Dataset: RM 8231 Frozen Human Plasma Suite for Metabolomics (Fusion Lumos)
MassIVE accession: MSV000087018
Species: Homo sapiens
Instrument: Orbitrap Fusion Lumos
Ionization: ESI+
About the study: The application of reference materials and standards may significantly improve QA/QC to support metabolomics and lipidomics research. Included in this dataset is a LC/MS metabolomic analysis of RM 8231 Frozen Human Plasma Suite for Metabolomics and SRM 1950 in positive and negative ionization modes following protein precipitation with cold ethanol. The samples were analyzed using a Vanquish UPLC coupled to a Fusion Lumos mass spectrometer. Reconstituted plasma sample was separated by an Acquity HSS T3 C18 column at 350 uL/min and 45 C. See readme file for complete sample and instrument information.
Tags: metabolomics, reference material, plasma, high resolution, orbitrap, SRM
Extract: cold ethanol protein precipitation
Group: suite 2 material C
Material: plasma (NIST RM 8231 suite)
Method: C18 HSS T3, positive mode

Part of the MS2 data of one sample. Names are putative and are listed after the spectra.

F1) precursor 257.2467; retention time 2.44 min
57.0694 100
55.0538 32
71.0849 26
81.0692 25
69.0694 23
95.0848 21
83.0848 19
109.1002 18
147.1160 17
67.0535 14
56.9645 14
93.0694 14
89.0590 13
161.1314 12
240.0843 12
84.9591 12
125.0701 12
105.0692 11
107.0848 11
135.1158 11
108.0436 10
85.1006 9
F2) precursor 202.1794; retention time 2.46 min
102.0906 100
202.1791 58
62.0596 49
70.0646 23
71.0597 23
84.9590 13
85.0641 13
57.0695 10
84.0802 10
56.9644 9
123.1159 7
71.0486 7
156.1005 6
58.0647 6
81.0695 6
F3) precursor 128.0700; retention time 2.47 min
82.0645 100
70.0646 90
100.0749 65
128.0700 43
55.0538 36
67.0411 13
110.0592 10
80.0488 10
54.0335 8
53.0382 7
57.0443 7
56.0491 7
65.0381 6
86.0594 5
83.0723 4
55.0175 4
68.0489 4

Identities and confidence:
F1 (257.2467): Likely formula C16H32O2 ([M+H]+, ion C16H33O2+). Confidence 1.00.
Fragment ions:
135.1158 C10H15+
109.1002 C8H13+
107.0848 C8H11+
95.0848 C7H11+
93.0694 C7H9+
85.1006 C6H13+
83.0848 C6H11+
81.0692 C6H9+
71.0849 C5H11+
69.0694 C5H9+
67.0535 C5H7+
57.0694 C4H9+
55.0538 C4H7+
Possible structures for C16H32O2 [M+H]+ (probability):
Palmitic acid, CCCCCCCCCCCCCCCC(=O)O: 0.20
other: 0.80
F2 (202.1794): Likely formula C11H23NO2 ([M+H]+, ion C11H24NO2+). Confidence 0.81.
Fragment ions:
202.1791 C11H24NO2+ (precursor)
123.1159 C9H15+
102.0906 C5H12NO+
85.0641 C5H9O+
84.0802 C5H10N+
81.0695 C6H9+
71.0486 C4H7O+
70.0646 C4H8N+
62.0596 C2H8NO+
58.0647 C3H8N+
57.0695 C4H9+
Possible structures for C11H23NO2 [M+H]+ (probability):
4-Hydroxy-1-(2-hydroxyethyl)-2,2,6,6-tetramethylpiperidine, CC1(C)CC(O)CC(C)(C)N1CCO: 0.23
1-(2-hydroxyethyl)-2,2,5,5-tetramethylpiperidin-4-ol, CC1(C)CN(CCO)C(C)(C)CC1O: 0.09
1-hydroxy-2,2,6-trimethyl-6-propylpiperidin-4-ol, CCCC1(C)CC(O)CC(C)(C)N1O: 0.08
1-(1-hydroxyethyl)-2,2,6,6-tetramethylpiperidin-4-ol, CC(O)N1C(C)(C)CC(O)CC1(C)C: 0.07
2,2-diethyl-1-hydroxy-6,6-dimethylpiperidin-4-ol, CCC1(CC)CC(O)CC(C)(C)N1O: 0.04
other: 0.49
F3 (128.0700): Ion formula C6H10NO2+; adduct and structure open.
Fragment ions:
128.0700 C6H10NO2+ (precursor)
110.0592 C6H8NO+
100.0749 C5H10NO+
86.0594 C4H8NO+
82.0645 C5H8N+
80.0488 C5H6N+
70.0646 C4H8N+
68.0489 C4H6N+
65.0381 C5H5+
56.0491 C3H6N+
55.0538 C4H7+
55.0175 C3H3O+
54.0335 C3H4N+
53.0382 C4H5+
